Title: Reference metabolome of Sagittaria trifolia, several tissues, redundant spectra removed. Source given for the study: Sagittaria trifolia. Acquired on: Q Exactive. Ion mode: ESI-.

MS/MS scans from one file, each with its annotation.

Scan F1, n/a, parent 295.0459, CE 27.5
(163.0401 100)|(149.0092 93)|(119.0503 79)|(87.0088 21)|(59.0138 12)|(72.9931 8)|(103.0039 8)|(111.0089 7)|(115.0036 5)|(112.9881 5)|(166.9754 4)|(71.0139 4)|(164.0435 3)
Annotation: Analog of caftaric acid (O=C(C=Cc1ccc(O)c(O)c1)OC(C(=O)O)C(O)C(=O)O); mass difference -15.9949, -O. So [M-H]- of C13H12O8. Reads as one oxygen fewer (a deoxy form). The link is tentative.
Peak formulas, by exact mass: 59.0138 = C2H3O2-; 71.0139 = C3H3O2-; 72.9931 = C2HO3-; 87.0088 = C3H3O3-; 103.0039 = C3H3O4-; 112.9881 = C4HO4-; 119.0503 = C8H7O-; 149.0092 = C4H5O6-; 163.0401 = C9H7O3-

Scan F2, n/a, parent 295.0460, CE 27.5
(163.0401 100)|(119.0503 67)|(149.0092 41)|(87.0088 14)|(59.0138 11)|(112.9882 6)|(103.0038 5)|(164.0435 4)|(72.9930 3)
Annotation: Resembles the [M-H]- spectrum of caftaric acid (O=C(C=Cc1ccc(O)c(O)c1)OC(C(=O)O)C(O)C(=O)O, m/z 311.0409); the precursor differs by -O. That gives C13H12O8 ([M-H]-). Most simply one oxygen fewer (a deoxy form), position undetermined.
Peak formulas, by exact mass: 59.0138 = C2H3O2-; 72.9930 = C2HO3-; 87.0088 = C3H3O3-; 103.0038 = C3H3O4-; 112.9882 = C4HO4-; 119.0503 = C8H7O-; 149.0092 = C4H5O6-; 163.0401 = C9H7O3-

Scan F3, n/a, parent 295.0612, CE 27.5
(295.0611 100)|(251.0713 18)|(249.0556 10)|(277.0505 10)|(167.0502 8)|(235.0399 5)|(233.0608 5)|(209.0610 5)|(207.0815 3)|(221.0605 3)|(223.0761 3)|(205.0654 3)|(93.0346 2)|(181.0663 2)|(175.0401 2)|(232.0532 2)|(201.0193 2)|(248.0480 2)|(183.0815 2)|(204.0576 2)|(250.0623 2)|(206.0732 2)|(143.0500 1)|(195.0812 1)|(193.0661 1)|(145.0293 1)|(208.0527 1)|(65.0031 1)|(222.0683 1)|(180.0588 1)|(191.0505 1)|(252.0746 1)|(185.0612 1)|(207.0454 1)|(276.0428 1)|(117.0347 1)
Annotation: Ion formula C17H11O5-; adduct and structure open. (p = 1.00).
Peak formulas, by exact mass: 65.0031 = C4HO-; 93.0346 = C6H5O-; 117.0347 = C8H5O-; 143.0500 = C10H7O-; 145.0293 = C9H5O2-; 167.0502 = C12H7O-; 175.0401 = C10H7O3-; 181.0663 = C13H9O-; 193.0661 = C14H9O-; 195.0812 = C14H11O- (C3O4 lost); 204.0576 = C15H8O-•; 205.0654 = C15H9O- (C2H2O4 lost); 207.0815 = C15H11O- (C2O4 lost); 209.0610 = C14H9O2- (C3H2O3 lost); 221.0605 = C15H9O2- (C2H2O3 lost); 223.0761 = C15H11O2- (C2O3 lost); 233.0608 = C16H9O2- (CH2O3 lost); 249.0556 = C16H9O3- (CH2O2 lost); 251.0713 = C16H11O3- (CO2 lost); 277.0505 = C17H9O4- (H2O lost); 295.0611 = precursor
